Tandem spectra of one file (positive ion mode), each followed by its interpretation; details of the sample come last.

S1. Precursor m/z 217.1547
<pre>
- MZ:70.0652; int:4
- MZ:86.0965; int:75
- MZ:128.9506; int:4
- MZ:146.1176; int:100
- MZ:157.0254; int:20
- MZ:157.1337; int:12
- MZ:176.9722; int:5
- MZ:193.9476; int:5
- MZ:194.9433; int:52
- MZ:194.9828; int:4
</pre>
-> Likely formula C10H20N2O3 ([M+H]+, ion C10H21N2O3+). Class: Carboxylic acids and derivatives. Confidence 0.95. RT = 120 s.
Peak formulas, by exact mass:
  157.1337 C8H17N2O+
  146.1176 C7H16NO2+
  86.0965 C5H12N+

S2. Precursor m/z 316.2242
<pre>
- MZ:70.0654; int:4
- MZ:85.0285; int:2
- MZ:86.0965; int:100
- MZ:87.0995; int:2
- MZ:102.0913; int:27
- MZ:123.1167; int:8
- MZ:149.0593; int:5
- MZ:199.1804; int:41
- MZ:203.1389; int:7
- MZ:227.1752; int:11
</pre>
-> Likely formula C15H29N3O4 ([M+H]+, ion C15H30N3O4+). Confidence 0.99. RT = 119 s.
Peak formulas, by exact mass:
  227.1752 C12H23N2O2+
  203.1389 C9H19N2O3+
  199.1804 C11H23N2O+
  149.0593 C9H9O2+
  123.1167 C9H15+
  102.0913 C5H12NO+
  86.0965 C5H12N+

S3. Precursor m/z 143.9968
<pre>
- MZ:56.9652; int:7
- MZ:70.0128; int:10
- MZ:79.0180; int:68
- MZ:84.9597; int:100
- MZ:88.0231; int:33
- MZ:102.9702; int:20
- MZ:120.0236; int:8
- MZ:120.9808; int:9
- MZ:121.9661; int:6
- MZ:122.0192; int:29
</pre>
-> Unassigned. RT = 130 s

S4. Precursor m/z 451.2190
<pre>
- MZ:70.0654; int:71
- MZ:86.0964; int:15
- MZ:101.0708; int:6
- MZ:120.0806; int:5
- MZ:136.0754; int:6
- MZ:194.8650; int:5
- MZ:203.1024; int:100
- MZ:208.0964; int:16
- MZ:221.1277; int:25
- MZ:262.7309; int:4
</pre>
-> Likely formula C21H30N4O7 ([M+H]+, ion C21H31N4O7+). Class: Polypeptides. Confidence 0.98. RT = 124 s.
Peak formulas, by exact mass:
  221.1277 C12H17N2O2+
  208.0964 C11H14NO3+
  203.1024 C8H15N2O4+
  136.0754 C8H10NO+
  120.0806 C8H10N+
  101.0708 C4H9N2O+
  86.0964 C5H12N+
  70.0654 C4H8N+
Candidates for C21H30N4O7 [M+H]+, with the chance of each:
  CC(O)C(N)C(=O)NC(Cc1ccccc1)C(=O)N1CCCC1C(=O)NC(CO)C(=O)O (in silico) 0.17
  not listed 0.83

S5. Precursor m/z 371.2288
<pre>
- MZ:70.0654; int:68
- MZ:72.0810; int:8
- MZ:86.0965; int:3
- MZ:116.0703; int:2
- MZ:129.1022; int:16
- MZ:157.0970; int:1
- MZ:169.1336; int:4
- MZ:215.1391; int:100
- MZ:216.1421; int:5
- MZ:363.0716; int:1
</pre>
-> Likely formula C17H30N4O5 ([M+H]+, ion C17H31N4O5+). Class: Polypeptides. Confidence 1.00. RT = 125 s.
Peak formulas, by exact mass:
  215.1391 C10H19N2O3+
  129.1022 C6H13N2O+
  72.0810 C4H10N+
  70.0654 C4H8N+
Candidates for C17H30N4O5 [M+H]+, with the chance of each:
  CC(C)C(NC(=O)C1CCCN1C(=O)C(NC(=O)CN)C(C)C)C(=O)O (in silico) 0.21
  not listed 0.79

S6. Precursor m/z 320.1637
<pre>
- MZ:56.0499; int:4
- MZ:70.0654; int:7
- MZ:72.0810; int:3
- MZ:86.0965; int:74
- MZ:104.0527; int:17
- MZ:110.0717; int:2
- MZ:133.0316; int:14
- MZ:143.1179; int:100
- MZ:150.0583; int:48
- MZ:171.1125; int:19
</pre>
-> Likely formula C13H25N3O4S ([M+H]+, ion C13H26N3O4S+). Confidence 0.97. RT = 129 s.
Peak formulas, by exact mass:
  171.1125 C8H15N2O2+
  150.0583 C5H12NO2S+
  143.1179 C7H15N2O+
  133.0316 C5H9O2S+
  104.0527 C4H10NS+
  86.0965 C5H12N+
  70.0654 C4H8N+
  56.0499 C3H6N+
Candidates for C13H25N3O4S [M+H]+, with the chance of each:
  Gly-Ile-Met, CCC(C)C(NC(=O)CN)C(=O)NC(CCSC)C(=O)O 0.18
  not listed 0.82

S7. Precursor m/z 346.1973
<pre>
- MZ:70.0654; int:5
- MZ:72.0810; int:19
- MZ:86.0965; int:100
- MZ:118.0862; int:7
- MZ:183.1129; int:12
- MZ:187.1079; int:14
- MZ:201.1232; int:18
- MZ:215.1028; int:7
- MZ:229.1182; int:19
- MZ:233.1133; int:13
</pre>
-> Likely formula C15H27N3O6 ([M+H]+, ion C15H28N3O6+). Class: Polypeptides. Confidence 0.99. RT = 131 s.
Peak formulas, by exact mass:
  233.1133 C9H17N2O5+
  229.1182 C10H17N2O4+
  215.1028 C9H15N2O4+
  201.1232 C9H17N2O3+
  187.1079 C8H15N2O3+
  183.1129 C9H15N2O2+
  118.0862 C5H12NO2+
  86.0965 C5H12N+
  72.0810 C4H10N+
  70.0654 C4H8N+
Candidates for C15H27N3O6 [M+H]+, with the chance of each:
  Ile-Asp-Val, CCC(C)C(N)C(=O)NC(CC(=O)O)C(=O)NC(C(=O)O)C(C)C 0.48
  Leu-Asp-Val, CC(C)CC(N)C(=O)NC(CC(=O)O)C(=O)NC(C(=O)O)C(C)C 0.17
  not listed 0.35

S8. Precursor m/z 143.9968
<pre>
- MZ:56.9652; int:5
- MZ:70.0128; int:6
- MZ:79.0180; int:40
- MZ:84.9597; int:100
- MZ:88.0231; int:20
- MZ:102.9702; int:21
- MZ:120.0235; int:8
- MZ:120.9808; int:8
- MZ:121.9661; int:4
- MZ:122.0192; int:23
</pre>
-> No annotation. RT = 119 s

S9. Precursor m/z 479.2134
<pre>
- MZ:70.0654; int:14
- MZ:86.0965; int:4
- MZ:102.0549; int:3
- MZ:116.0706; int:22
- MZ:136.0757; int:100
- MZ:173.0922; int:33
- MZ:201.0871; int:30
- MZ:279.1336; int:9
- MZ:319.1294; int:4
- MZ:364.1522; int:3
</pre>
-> Likely formula C22H30N4O8 ([M+H]+, ion C22H31N4O8+). Confidence 0.99. RT = 131 s.
Peak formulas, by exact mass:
  319.1294 C16H19N2O5+
  279.1336 C14H19N2O4+
  201.0871 C8H13N2O4+
  173.0922 C7H13N2O3+
  136.0757 C8H10NO+
  116.0706 C5H10NO2+
  70.0654 C4H8N+

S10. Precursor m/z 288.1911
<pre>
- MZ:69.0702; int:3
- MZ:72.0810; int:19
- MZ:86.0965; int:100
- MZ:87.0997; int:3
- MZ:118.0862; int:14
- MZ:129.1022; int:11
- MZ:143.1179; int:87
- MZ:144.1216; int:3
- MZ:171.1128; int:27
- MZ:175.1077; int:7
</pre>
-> Likely formula C13H25N3O4 ([M+H]+, ion C13H26N3O4+). Confidence 1.00. RT = 122 s.
Peak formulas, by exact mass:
  175.1077 C7H15N2O3+
  171.1128 C8H15N2O2+
  143.1179 C7H15N2O+
  129.1022 C6H13N2O+
  118.0862 C5H12NO2+
  86.0965 C5H12N+
  72.0810 C4H10N+
Candidates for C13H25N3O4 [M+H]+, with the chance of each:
  Gly-Ile-Val, CCC(C)C(NC(=O)CN)C(=O)NC(C(=O)O)C(C)C 0.23
  Gly-Leu-Val, CC(C)CC(NC(=O)CN)C(=O)NC(C(=O)O)C(C)C 0.07
  not listed 0.70

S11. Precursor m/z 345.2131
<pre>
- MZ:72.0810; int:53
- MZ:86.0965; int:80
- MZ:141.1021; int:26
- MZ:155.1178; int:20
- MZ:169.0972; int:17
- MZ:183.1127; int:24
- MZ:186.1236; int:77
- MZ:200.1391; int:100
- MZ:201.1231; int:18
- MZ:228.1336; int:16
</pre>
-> Likely formula C15H28N4O5 ([M+H]+, ion C15H29N4O5+). Confidence 1.00. RT = 122 s.
Peak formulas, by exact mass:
  228.1336 C10H18N3O3+
  201.1231 C9H17N2O3+
  200.1391 C9H18N3O2+
  186.1236 C8H16N3O2+
  183.1127 C9H15N2O2+
  169.0972 C8H13N2O2+
  155.1178 C8H15N2O+
  141.1021 C7H13N2O+
  86.0965 C5H12N+
  72.0810 C4H10N+

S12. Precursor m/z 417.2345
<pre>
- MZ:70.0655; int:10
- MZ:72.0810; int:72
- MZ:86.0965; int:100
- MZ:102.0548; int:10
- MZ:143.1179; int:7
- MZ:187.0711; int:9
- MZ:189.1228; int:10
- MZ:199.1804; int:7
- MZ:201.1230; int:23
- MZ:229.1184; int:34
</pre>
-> Likely formula C18H32N4O7 ([M+H]+, ion C18H33N4O7+). Class: Polypeptides. Confidence 0.97. RT = 119 s.
Peak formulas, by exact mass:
  229.1184 C10H17N2O4+
  201.1230 C9H17N2O3+
  199.1804 C11H23N2O+
  189.1228 C8H17N2O3+
  187.0711 C7H11N2O4+
  143.1179 C7H15N2O+
  102.0548 C4H8NO2+
  86.0965 C5H12N+
  72.0810 C4H10N+
  70.0655 C4H8N+

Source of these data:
Organism or sample type: Mus musculus
Mass spectrometer: Q Exactive
Preparation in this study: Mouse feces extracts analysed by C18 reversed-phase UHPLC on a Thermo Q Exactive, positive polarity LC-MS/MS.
Medium: high-fat diet
Material: feces
Title: SEED - Fpr1
MassIVE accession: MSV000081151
